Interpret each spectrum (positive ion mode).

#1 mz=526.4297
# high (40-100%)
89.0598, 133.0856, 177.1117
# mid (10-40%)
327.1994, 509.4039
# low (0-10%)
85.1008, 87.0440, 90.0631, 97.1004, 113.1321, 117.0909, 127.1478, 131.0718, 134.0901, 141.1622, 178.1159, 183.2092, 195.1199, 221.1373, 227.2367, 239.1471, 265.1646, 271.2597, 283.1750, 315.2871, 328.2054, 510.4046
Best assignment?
Ion C27H60NO8+, likely [M+NH4]+ of C27H56O8; structure open. Class: Organooxygen compounds. RT = 7.7 min.
Ranked candidates for C27H56O8 [M+NH4]+: CCCCCCCCCCCCCOCCOCCOCCOCCOCCOCCOCCO 19%; CCCCCCCCCCCC(C)OCCOCCOCCOCCOCCOCCOCCO (in silico) 10%; other 71%

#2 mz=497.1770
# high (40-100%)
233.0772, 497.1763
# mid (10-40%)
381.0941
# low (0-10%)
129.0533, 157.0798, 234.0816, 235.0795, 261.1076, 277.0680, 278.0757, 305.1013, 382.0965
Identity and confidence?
Ion C25H30NaO9+, likely [M+Na]+ of C25H30O9; structure open. Class: Benzene and substituted derivatives. RT = 6.0 min

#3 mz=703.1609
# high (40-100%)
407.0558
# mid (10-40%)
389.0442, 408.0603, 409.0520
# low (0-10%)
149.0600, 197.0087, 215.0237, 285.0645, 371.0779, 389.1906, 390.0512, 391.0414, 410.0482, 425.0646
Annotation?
The ion is best explained as C28H32FN2O18+. RT = 6.4 min

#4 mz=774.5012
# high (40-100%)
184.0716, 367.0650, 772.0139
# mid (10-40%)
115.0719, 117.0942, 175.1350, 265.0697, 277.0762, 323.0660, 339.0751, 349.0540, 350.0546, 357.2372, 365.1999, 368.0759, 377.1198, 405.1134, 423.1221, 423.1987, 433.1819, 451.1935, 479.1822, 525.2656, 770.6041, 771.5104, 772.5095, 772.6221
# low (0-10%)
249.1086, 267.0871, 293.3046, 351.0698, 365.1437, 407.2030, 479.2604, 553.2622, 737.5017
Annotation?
[M+H]+ of PC 36:8, C44H72NO8P (rule-based lipid annotation). RT = 9.9 min

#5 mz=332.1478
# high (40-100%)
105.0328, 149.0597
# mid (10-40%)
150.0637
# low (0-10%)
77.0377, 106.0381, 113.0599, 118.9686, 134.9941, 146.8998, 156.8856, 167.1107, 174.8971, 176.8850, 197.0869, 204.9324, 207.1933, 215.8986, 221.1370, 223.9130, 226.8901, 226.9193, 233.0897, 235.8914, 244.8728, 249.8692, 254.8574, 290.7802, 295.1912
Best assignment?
Ion formula C18H22NO5+; adduct and structure open. This ion alone may not settle the call. RT = 13.6 min

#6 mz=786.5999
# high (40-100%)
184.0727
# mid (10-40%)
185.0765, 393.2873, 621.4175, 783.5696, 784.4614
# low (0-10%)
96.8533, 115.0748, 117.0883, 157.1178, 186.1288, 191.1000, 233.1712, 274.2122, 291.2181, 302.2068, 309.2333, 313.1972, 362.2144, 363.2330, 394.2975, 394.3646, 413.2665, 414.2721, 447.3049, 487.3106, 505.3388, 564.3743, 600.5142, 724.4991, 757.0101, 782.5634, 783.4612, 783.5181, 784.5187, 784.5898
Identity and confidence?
Lipid: PC 36:2 (C44H84NO8P, [M+H]+). RT = 9.7 min

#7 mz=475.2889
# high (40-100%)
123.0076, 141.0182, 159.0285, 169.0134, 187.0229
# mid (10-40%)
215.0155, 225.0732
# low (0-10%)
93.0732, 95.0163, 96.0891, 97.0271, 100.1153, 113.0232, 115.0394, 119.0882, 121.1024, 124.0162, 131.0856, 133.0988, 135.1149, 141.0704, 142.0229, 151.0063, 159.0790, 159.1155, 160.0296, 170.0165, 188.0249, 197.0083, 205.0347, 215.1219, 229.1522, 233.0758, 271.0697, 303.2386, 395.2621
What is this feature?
Ion C24H43O9+, likely [M+H]+ of C24H42O9; structure open. RT = 8.0 min.
Ranked candidates for C24H42O9 [M+H]+: CCCCOC(=O)CC(C(=O)OCCCC)C(C(=O)OCCCC)C(O)C(=O)OCCCC (in silico) 12%; other 88%

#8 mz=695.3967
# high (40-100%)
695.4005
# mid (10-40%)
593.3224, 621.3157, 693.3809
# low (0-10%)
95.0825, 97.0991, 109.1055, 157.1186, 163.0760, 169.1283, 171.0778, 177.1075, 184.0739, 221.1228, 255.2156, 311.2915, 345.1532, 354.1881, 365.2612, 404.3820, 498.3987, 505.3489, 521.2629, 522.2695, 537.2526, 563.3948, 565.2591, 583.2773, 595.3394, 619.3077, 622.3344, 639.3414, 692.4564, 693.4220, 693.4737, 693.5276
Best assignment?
Formula only (level 4): C40H48F2N8O, [M+H]+. RT = 9.7 min

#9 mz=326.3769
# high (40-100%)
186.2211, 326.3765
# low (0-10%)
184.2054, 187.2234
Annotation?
Didecyl-dimethylammonium, CCCCCCCCCC[N+](C)(C)CCCCCCCCCC or a close isomer (C22H48N, [M]+). RT = 7.7 min.
Ranked candidates for C22H48N [M]+: Didecyl-dimethylammonium, CCCCCCCCCC[N+](C)(C)CCCCCCCCCC 96%; other 4%

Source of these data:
Acquired on: maXis
Study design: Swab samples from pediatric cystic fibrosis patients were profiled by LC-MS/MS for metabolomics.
Method: maXis LC-MS/MS
Run type: blank
Dataset: Pediatric CF samples
